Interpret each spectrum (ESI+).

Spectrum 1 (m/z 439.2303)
Dominant, above 60% of base peak | 439.2302 [C21H36NaO8+ (precursor)]
Minor, 5-25% | 177.1634 [C13H21+], 199.1696 [C12H23O2+], 299.2585 [C18H35O3+], 319.1844, 379.2093 [C19H32NaO6+], 437.2485
Trace, below 5% | 89.0607 [C4H9O2+], 95.0844, 121.1022 [C9H13+]
Result: Likely formula C21H36O8 ([M+Na]+, ion C21H36NaO8+). Elutes at 4.4 min.

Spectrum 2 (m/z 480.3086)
Dominant, above 60% of base peak | 339.2897 [C21H39O3+]
Minor, 5-25% | 165.0925, 199.1677, 216.0622 [C5H15NO6P+], 277.2169, 308.3009, 340.2907, 419.2450, 462.2961, 478.2795
Result: lysophosphatidylethanolamine; LPE 18:1; C23H46NO7P; [M+H]+. Elutes at 4.9 min.

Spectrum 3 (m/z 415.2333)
Dominant, above 60% of base peak | 175.1480 [C13H19+]
Minor, 5-25% | 105.0704 [C8H9+], 119.0853 [C9H11+], 133.1011 [C10H13+], 176.1494
Trace, below 5% | 91.0543 [C7H7+], 93.0693, 95.0861 [C7H11+], 107.0866, 147.1162
Result: Likely formula C21H34O8 ([M+H]+, ion C21H35O8+). Elutes at 4.0 min.
Chance of each structure for C21H34O8 [M+H]+: CC(=O)OC(C)C=CC1=C(C)CC(OC2OC(CO)C(O)C(O)C2O)CC1(C)C (in silico): 0.11 | other: 0.89

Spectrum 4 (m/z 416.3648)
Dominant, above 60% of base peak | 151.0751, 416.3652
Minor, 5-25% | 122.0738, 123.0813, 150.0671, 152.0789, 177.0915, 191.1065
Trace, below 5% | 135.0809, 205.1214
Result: No confident match or formula. Elutes at 8.9 min.

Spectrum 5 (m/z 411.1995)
Dominant, above 60% of base peak | 411.1997 [C19H32NaO8+ (precursor)]
Major, 25-60% | 149.1327 [C11H17+], 351.1791 [C17H28NaO6+]
Minor, 5-25% | 79.0546 [C6H7+], 93.0702 [C7H9+], 107.0860 [C8H11+], 119.0848 [C9H11+], 291.1582 [C17H23O4+], 349.1969, 409.2198
Result: Likely formula C19H32O8 ([M+Na]+, ion C19H32NaO8+). Likely class: Carboxylic acids and derivatives. Elutes at 3.9 min.

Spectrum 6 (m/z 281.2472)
Dominant, above 60% of base peak | 141.1269 [C9H17O+]
Major, 25-60% | 81.0700 [C6H9+], 83.0853 [C6H11+], 109.0991
Minor, 5-25% | 95.0853 [C7H11+], 97.1011 [C7H13+], 123.1165 [C9H15+], 245.2244, 253.2461, 263.2315
Result: The ion is C18H33O2+. Elutes at 5.5 min.

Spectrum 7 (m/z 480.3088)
Dominant, above 60% of base peak | 339.2900 [C21H39O3+]
Minor, 5-25% | 81.0715, 107.0869, 199.1670, 216.0636 [C5H15NO6P+], 308.2919, 340.2931, 419.2360, 462.2956, 480.3131 [C23H47NO7P+ (precursor)]
Result: LPE 18:1, C23H46NO7P, [M+H]+; lysophosphatidylethanolamine by its class-specific fragments. Elutes at 4.8 min.

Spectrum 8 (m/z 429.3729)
Dominant, above 60% of base peak | 165.0905 [C10H13O2+], 429.3717 [C29H49O2+ (precursor)]
Minor, 5-25% | 135.0831, 149.0948, 163.1116 [C11H15O+], 166.0954, 177.0903 [C11H13O2+], 191.1084, 205.1225 [C13H17O2+], 427.4001
Result: The ion is C29H49O2+. Elutes at 9.0 min.

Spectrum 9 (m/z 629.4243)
Dominant, above 60% of base peak | 629.4239 [C32H62NaO10+ (precursor)]
Trace, below 5% | 133.0862 [C6H13O3+], 171.1376 [C10H19O2+], 199.1710, 200.1719, 283.2637 [C18H35O2+], 284.2651, 457.2759 [C22H42NaO8+], 485.3077 [C24H46NaO8+], 627.4114
Result: Likely formula C32H62O10 ([M+Na]+, ion C32H62NaO10+). Likely class: Fatty Acyls. Elutes at 6.6 min.
Chance of each structure for C32H62O10 [M+Na]+: CCCCCCCCCC(=O)OCCOCCOCCOCCOCCOCCOCCOC(=O)CCCCCCC: 0.49 | CCCCCCCCCC(=O)OCCOCCOCCOCCOCCOCCOCCOC(=O)C(CC)CCCC: 0.21 | other: 0.30

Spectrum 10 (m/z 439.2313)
Dominant, above 60% of base peak | 439.2302 [C21H36NaO8+ (precursor)]
Major, 25-60% | 299.2575 [C18H35O3+]
Minor, 5-25% | 177.1646 [C13H21+], 199.1678, 319.1905 [C19H27O4+], 379.2092 [C19H32NaO6+], 437.2507
Trace, below 5% | 121.1010 [C9H13+], 300.2627, 380.2156
Result: Likely formula C21H36O8 ([M+Na]+, ion C21H36NaO8+). Elutes at 4.4 min.

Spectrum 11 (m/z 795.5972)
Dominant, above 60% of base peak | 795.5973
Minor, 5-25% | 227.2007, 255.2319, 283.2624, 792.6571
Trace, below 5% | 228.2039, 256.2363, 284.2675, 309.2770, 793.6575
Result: Not annotated. Elutes at 9.1 min.

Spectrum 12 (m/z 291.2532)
Dominant, above 60% of base peak | 89.0603
Major, 25-60% | 119.0842, 133.0852, 151.0957 [C6H15O4+]
Minor, 5-25% | 85.1008 [C6H13+], 97.1009 [C7H13+], 99.1149, 107.0691, 109.1013 [C8H13+], 291.2525 [C16H35O4+ (precursor)]
Result: Likely formula C16H34O4 ([M+H]+, ion C16H35O4+). Likely class: Organooxygen compounds. Elutes at 4.6 min.
Chance of each structure for C16H34O4 [M+H]+: 2-[2-(2-decoxyethoxy)ethoxy]ethanol, CCCCCCCCCCOCCOCCOCCO: 0.30 | 2-[2-[2-(6-methylnonoxy)ethoxy]ethoxy]ethanol, CCCC(C)CCCCCOCCOCCOCCO: 0.04 | 2-[2-[2-(3-methylnonoxy)ethoxy]ethoxy]ethanol, CCCCCCC(C)CCOCCOCCOCCO: 0.04 | 2-[2-[2-(7-methylnonoxy)ethoxy]ethoxy]ethanol, CCC(C)CCCCCCOCCOCCOCCO: 0.03 | other: 0.59

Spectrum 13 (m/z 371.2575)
Dominant, above 60% of base peak | 121.0651 [C8H9O+]
Major, 25-60% | 147.0802 [C10H11O+]
Minor, 5-25% | 77.0392 [C6H5+], 95.0871, 121.1012 [C9H13+], 122.0658, 161.1324 [C12H17+], 249.1862, 253.1603, 335.2372 [C24H31O+]
Result: The ion is C24H35O3+. Elutes at 4.5 min.

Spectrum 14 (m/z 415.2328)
Dominant, above 60% of base peak | 175.1479 [C13H19+]
Minor, 5-25% | 91.0543 [C7H7+], 105.0701 [C8H9+], 119.0854 [C9H11+], 133.1012 [C10H13+], 176.1503, 415.2319 [C21H35O8+ (precursor)]
Trace, below 5% | 81.0712, 95.0862 [C7H11+], 147.1164 [C11H15+]
Result: Likely formula C21H34O8 ([M+H]+, ion C21H35O8+). Elutes at 4.0 min.
Chance of each structure for C21H34O8 [M+H]+: CC(=O)OC(C)C=CC1=C(C)CC(OC2OC(CO)C(O)C(O)C2O)CC1(C)C (in silico): 0.11 | other: 0.89

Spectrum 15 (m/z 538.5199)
Dominant, above 60% of base peak | 264.2684 [C18H34N+]
Major, 25-60% | 282.2798 [C18H36NO+], 520.5131
Minor, 5-25% | 252.2718, 265.2693, 502.5020, 521.5139
Trace, below 5% | 81.0707 [C6H9+], 82.0667, 299.3024
Result: Fragments are those of a ceramide. Mass fits Cer 18:1;O2/16:0, C34H67NO3, as [M+H]+. Elutes at 9.2 min.

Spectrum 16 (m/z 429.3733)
Dominant, above 60% of base peak | 165.0911 [C10H13O2+], 429.3736 [C29H49O2+ (precursor)]
Major, 25-60% | 163.1129
Minor, 5-25% | 137.0954 [C9H13O+], 149.0958 [C10H13O+], 166.0945, 175.1125 [C12H15O+], 177.0913 [C11H13O2+], 191.1028, 205.1222 [C13H17O2+]
Result: The ion is C29H49O2+. Likely class: Prenol lipids. Elutes at 8.4 min.
Chance of each structure for C29H48O2 [M+H]+: Cc1c(C)c2c(c(C)c1O)CCC(C)(C=CCC(C)CCCC(C)CCCC(C)C)O2: 0.26 | other: 0.74

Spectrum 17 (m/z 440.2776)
Dominant, above 60% of base peak | 299.2571 [C18H35O3+], 379.2052, 438.2544
Major, 25-60% | 79.0536 [C6H7+], 95.0856 [C7H11+], 105.0707 [C8H9+], 121.1008 [C9H13+], 203.1802 [C15H23+]
Minor, 5-25% | 133.1024, 268.2622
Result: LPE 15:0, C20H42NO7P, [M+H]+; lysophosphatidylethanolamine by its class-specific fragments. Elutes at 4.4 min.

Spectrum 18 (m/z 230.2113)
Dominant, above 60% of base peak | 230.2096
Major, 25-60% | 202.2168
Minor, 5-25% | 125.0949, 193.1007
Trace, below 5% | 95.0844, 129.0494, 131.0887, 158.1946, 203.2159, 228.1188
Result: No confident match or formula. Elutes at 3.9 min.

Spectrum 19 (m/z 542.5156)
Dominant, above 60% of base peak | 524.5037 [C33H66NO3+]
Major, 25-60% | 270.2782
Minor, 5-25% | 240.2676, 252.2682 [C17H34N+], 272.2566, 506.4921 [C33H64NO2+], 525.5071, 542.5128 [C33H68NO4+ (precursor)]
Trace, below 5% | 271.2846, 526.5064
Result: Likely formula C33H67NO4 ([M+H]+, ion C33H68NO4+). Likely class: Sphingolipids. Elutes at 8.7 min.

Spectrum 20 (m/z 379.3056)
Dominant, above 60% of base peak | 89.0602 [C4H9O2+], 133.0863 [C6H13O3+], 239.1492 [C10H23O6+]
Minor, 5-25% | 85.1008 [C6H13+], 134.0885, 151.0994, 177.1116 [C8H17O4+], 195.1230 [C8H19O5+], 240.1579
Trace, below 5% | 147.1154
Result: Likely formula C20H42O6 ([M+H]+, ion C20H43O6+). Likely class: Organooxygen compounds. Elutes at 4.5 min.
Chance of each structure for C20H42O6 [M+H]+: 2-[2-[2-[2-(2-decoxyethoxy)ethoxy]ethoxy]ethoxy]ethanol, CCCCCCCCCCOCCOCCOCCOCCOCCO: 0.43 | CCCCCCCCC(C)OCCOCCOCCOCCOCCO: 0.17 | CCCCCCC(C)CCOCCOCCOCCOCCOCCO: 0.04 | other: 0.36

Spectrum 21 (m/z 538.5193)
Dominant, above 60% of base peak | 264.2688 [C18H34N+]
Minor, 5-25% | 81.0706, 252.2697 [C17H34N+], 265.2743, 282.2760, 283.2835, 502.5017, 520.5065, 521.5172, 538.5200 [C34H68NO3+ (precursor)]
Result: Cer 18:1;O2/16:0, C34H67NO3, [M+H]+ (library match). Compound class: ceramide. Elutes at 9.2 min.

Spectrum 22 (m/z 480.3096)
Dominant, above 60% of base peak | 339.2888 [C21H39O3+]
Minor, 5-25% | 89.0605 [C4H9O2+], 95.0842, 216.0599, 308.2910, 340.2922, 419.2513, 480.3051 [C23H47NO7P+ (precursor)]
Trace, below 5% | 165.0908 [C10H13O2+], 173.0203 [C3H10O6P+]
Result: LPE 18:1, C23H46NO7P, [M+H]+; lysophosphatidylethanolamine by its class-specific fragments. Elutes at 4.8 min.

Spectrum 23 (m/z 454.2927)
Dominant, above 60% of base peak | 313.2737 [C19H37O3+]
Minor, 5-25% | 216.0643, 282.2805, 314.2775, 393.2374, 454.2916 [C21H45NO7P+ (precursor)]
Trace, below 5% | 85.1011, 239.2362, 283.2827, 436.2802
Result: [M+H]+ of LPE 16:0, C21H44NO7P (rule-based lipid annotation). Elutes at 4.7 min.

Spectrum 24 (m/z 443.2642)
Dominant, above 60% of base peak | 203.1789 [C15H23+]
Major, 25-60% | 119.0854 [C9H11+], 121.1005 [C9H13+], 133.1010 [C10H13+], 147.1171 [C11H15+]
Minor, 5-25% | 95.0859 [C7H11+], 105.0708 [C8H9+], 107.0855 [C8H11+], 148.1204, 161.1308
Result: Likely formula C23H38O8 ([M+H]+, ion C23H39O8+). Elutes at 4.4 min.

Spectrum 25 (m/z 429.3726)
Dominant, above 60% of base peak | 165.0912 [C10H13O2+], 429.3727 [C29H49O2+ (precursor)]
Minor, 5-25% | 137.0959 [C9H13O+], 149.0971 [C10H13O+], 159.1153, 163.1102, 177.0913 [C11H13O2+], 203.1098, 219.1385 [C14H19O2+], 427.3971
Result: The ion is C29H49O2+. Elutes at 9.0 min.

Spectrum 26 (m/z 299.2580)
Dominant, above 60% of base peak | 141.1273 [C9H17O+], 297.2402, 299.2573 [C18H35O3+ (precursor)]
Major, 25-60% | 81.0702 [C6H9+], 97.1007 [C7H13+], 111.1162 [C8H15+], 123.1177 [C9H15+], 245.2261 [C18H29+], 253.2509, 281.2467 [C18H33O2+]
Result: The ion is C18H35O3+. Elutes at 5.5 min.
Chance of each structure for C18H34O3 [M+H]+: FA 18:1+1O, CCCCCCCCC1OC1CCCCCCCC(=O)O: 0.19 | 10-Oxooctadecanoic acid, CCCCCCCCC(=O)CCCCCCCCC(=O)O: 0.09 | other: 0.72

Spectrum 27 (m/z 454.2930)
Dominant, above 60% of base peak | 313.2733 [C19H37O3+]
Minor, 5-25% | 216.0619, 282.2783 [C18H36NO+], 314.2765, 393.2388 [C19H38O6P+], 454.2919 [C21H45NO7P+ (precursor)]
Trace, below 5% | 155.0080, 239.2367, 315.2810, 436.2785
Result: lysophosphatidylethanolamine; LPE 16:0; C21H44NO7P; [M+H]+. Elutes at 4.7 min.

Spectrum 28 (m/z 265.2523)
Dominant, above 60% of base peak | 265.2526 [C18H33O+ (precursor)]
Major, 25-60% | 83.0864 [C6H11+], 247.2423 [C18H31+]
Minor, 5-25% | 81.0693 [C6H9+], 95.0869, 97.1006 [C7H13+], 109.1010 [C8H13+], 121.1008 [C9H13+], 135.1166 [C10H15+], 248.2472
Result: The ion is C18H33O+. Likely class: Fatty Acyls. Elutes at 5.3 min.

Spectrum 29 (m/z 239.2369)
Dominant, above 60% of base peak | 85.1019 [C6H13+], 95.0854 [C7H11+]
Major, 25-60% | 81.0707 [C6H9+], 109.1013 [C8H13+]
Minor, 5-25% | 83.0829, 84.0908, 85.0644 [C5H9O+], 127.1476 [C9H19+], 223.1437, 239.2331
Result: The ion is C16H31O+. Likely class: Fatty Acyls. Elutes at 6.7 min.

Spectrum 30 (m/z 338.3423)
Dominant, above 60% of base peak | 338.3400 [C22H44NO+ (precursor)]
Major, 25-60% | 321.3150 [C22H41O+]
Minor, 5-25% | 81.0708 [C6H9+], 83.0857 [C6H11+], 95.0860 [C7H11+], 97.1012 [C7H13+], 111.1170 [C8H15+], 114.0914 [C6H12NO+], 125.0982, 303.3039 [C22H39+]
Result: Likely formula C22H43NO ([M+H]+, ion C22H44NO+). Likely class: Fatty Acyls. Elutes at 7.6 min.

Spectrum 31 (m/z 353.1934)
Dominant, above 60% of base peak | 353.1937 [C17H30NaO6+ (precursor)]
Major, 25-60% | 293.1731 [C15H26NaO4+]
Minor, 5-25% | 95.0860 [C7H11+], 151.1485 [C11H19+], 351.2158
Trace, below 5% | 81.0706 [C6H9+], 109.1016 [C8H13+], 233.1520 [C13H22NaO2+], 291.1923 [C16H28NaO3+], 294.1741
Result: Likely formula C17H30O6 ([M+Na]+, ion C17H30NaO6+). Likely class: Carboxylic acids and derivatives. Elutes at 4.2 min.
Chance of each structure for C17H30O6 [M+Na]+: (3,7-diacetyloxy-2,8-dimethylnonan-5-yl) acetate, CC(=O)OC(CC(OC(C)=O)C(C)C)CC(OC(C)=O)C(C)C: 0.11 | 2,2-bis(acetyloxymethyl)nonyl acetate, CCCCCCCC(COC(C)=O)(COC(C)=O)COC(C)=O: 0.11 | other: 0.78

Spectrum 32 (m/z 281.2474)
Dominant, above 60% of base peak | 79.0548 [C6H7+], 81.0703 [C6H9+], 107.0860 [C8H11+], 141.1278 [C9H17O+]
Major, 25-60% | 97.0991, 119.0859 [C9H11+], 121.1014 [C9H13+], 133.0991, 135.1156
Minor, 5-25% | 193.1944 [C14H25+]
Result: The ion is C18H33O2+. Elutes at 5.5 min.

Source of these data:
Organism: Homo sapiens
MS platform: maXis
Study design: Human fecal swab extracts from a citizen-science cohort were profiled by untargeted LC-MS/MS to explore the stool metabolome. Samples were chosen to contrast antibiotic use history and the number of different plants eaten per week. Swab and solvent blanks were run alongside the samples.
Material: feces (swab extract)
Extract: 90% ethanol
Dataset: AMG 500 09202016
